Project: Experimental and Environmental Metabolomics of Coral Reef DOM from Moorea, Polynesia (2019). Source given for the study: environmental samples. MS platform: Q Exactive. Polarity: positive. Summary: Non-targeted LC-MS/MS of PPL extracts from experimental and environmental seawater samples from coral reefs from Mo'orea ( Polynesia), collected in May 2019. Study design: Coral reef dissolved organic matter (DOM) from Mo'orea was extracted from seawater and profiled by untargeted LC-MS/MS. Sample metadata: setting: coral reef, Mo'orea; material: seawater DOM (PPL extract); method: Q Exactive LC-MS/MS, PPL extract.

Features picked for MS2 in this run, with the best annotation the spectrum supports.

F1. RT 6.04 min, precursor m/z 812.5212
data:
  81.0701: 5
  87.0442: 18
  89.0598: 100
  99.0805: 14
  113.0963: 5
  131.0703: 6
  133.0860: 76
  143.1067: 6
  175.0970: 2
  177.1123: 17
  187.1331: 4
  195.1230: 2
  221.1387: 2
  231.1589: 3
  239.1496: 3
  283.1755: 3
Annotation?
Likely formula C36H74O18 ([M+NH4]+, ion C36H78NO18+). (p = 0.91).
Ranked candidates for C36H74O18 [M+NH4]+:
CCC(COCCOCCOCCOCCOCCO)(COCCOCCOCCOCCOCCO)COCCOCCOCCOCCOCCO (0.30)
CCC(COCCOCCOCCOCCO)(COCCOCCOCCOCCO)COCCOCCOCCOCCOCCOCCOCCO (in silico) (0.05)
CCC(CO)(COCCOCCOCCOCCOCCOCCOCCO)COCCOCCOCCOCCOCCOCCOCCOCCO (in silico) (0.04)
none of these (0.61)

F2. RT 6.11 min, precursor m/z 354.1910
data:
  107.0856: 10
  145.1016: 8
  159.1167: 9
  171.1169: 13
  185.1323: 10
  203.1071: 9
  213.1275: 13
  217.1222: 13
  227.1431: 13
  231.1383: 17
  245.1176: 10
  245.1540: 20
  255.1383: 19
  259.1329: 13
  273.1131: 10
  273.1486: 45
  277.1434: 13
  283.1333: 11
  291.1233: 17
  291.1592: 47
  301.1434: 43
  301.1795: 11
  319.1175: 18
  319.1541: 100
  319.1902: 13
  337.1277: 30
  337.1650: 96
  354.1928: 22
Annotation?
Main product ions: 337.1650 C18H25O6+, 319.1541 C18H23O5+, 291.1592 C17H23O4+, 273.1486 C17H21O3+. Likely formula C18H24O6 ([M+NH4]+, ion C18H28NO6+). (p = 0.99)

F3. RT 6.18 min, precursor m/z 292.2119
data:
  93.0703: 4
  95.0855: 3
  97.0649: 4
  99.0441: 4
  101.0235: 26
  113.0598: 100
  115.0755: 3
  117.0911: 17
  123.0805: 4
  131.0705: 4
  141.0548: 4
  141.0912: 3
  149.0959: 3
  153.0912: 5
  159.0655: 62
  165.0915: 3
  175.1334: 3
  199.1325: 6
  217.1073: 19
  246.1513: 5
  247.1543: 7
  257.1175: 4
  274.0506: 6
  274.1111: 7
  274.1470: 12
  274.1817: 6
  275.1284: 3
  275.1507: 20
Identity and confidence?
Assigned ions: 159.0655 C7H11O4+, 113.0598 C6H9O2+, 101.0235 C4H5O3+. Likely formula C14H26O5 ([M+NH4]+, ion C14H30NO5+). (p = 0.90)

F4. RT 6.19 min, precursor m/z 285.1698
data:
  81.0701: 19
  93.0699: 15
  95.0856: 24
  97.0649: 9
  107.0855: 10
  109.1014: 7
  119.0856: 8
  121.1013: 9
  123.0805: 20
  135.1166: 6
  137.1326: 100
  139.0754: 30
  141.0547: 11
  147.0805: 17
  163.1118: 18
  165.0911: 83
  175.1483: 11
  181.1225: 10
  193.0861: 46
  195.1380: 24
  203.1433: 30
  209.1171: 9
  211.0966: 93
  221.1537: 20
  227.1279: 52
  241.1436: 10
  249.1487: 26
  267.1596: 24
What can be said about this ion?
Ion formula C15H25O5+; adduct and structure open. (p = 1.00)

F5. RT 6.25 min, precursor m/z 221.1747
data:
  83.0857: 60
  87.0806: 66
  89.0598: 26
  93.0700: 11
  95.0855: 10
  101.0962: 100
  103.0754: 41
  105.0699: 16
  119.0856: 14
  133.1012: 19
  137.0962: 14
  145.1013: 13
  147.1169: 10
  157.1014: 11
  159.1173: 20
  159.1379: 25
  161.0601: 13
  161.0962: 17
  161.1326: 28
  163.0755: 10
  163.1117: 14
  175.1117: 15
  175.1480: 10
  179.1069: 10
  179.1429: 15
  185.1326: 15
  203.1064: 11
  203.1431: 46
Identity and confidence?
Likely formula C11H24O4 ([M+H]+, ion C11H25O4+). (p = 0.98)

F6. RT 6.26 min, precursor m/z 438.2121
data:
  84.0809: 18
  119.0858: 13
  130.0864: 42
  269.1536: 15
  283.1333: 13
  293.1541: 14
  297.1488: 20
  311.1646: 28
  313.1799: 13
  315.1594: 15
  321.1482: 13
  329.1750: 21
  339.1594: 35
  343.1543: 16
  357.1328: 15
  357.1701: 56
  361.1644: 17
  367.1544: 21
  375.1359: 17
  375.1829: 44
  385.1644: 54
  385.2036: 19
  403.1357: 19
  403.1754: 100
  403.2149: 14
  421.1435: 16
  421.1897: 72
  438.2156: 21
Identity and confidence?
Ion formula C22H32NO8+; adduct and structure open. (p = 1.00)

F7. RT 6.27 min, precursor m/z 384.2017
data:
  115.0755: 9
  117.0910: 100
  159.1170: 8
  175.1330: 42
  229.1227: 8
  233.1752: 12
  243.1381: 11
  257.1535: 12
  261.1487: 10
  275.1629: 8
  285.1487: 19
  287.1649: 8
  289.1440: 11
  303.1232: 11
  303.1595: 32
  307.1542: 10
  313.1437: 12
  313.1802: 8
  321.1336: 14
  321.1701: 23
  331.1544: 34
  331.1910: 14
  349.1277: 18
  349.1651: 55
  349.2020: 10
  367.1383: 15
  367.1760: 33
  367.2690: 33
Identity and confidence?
Likely formula C19H26O7 ([M+NH4]+, ion C19H30NO7+). (p = 0.97)

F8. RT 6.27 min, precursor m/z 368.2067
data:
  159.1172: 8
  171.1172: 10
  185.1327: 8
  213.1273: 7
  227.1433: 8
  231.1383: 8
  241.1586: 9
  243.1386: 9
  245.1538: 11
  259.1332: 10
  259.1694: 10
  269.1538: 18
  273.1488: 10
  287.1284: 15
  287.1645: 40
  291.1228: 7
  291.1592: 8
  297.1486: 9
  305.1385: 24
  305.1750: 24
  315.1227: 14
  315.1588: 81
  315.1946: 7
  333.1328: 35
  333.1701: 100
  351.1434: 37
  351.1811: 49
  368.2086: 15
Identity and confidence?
Likely formula C19H26O6 ([M+NH4]+, ion C19H30NO6+). (p = 1.00)

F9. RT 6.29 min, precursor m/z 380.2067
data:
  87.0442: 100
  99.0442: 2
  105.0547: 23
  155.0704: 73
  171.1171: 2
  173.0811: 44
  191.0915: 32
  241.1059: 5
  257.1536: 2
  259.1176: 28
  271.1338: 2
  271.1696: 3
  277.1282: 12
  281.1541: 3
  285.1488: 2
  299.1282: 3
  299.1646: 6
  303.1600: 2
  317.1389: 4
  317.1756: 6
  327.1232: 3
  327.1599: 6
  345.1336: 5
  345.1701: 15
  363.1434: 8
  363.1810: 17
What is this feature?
Likely formula C20H26O6 ([M+NH4]+, ion C20H30NO6+). (p = 0.98)

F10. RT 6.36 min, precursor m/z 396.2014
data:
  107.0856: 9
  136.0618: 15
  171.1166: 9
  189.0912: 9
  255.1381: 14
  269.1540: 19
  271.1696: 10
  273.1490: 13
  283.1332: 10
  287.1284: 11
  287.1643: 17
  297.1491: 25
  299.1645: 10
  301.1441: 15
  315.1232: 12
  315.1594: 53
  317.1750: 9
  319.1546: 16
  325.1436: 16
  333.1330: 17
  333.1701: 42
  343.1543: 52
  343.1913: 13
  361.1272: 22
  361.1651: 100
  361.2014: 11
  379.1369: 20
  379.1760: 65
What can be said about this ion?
Likely formula C20H26O7 ([M+NH4]+, ion C20H30NO7+). (p = 0.97)

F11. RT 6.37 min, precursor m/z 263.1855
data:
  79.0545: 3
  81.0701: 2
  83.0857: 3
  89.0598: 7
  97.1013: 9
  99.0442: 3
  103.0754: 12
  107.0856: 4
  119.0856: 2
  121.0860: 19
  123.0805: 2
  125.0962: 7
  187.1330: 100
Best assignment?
Likely formula C13H26O5 ([M+H]+, ion C13H27O5+). Likely class: Fatty Acyls. (p = 0.99).
Ranked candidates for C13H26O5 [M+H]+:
COCCOCCOC(=O)CCCCCCCO (in silico) (0.17)
none of these (0.83)

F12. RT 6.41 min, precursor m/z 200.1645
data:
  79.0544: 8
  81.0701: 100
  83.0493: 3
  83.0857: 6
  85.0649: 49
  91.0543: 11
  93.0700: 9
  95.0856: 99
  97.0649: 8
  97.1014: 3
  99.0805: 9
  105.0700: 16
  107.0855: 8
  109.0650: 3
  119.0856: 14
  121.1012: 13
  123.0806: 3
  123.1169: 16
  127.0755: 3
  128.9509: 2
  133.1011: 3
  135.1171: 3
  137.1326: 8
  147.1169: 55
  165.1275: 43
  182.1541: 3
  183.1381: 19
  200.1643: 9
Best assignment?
Main product ions: 95.0856 C7H11+, 81.0701 C6H9+. Ion formula C11H22NO2+; adduct and structure open. (p = 0.96)
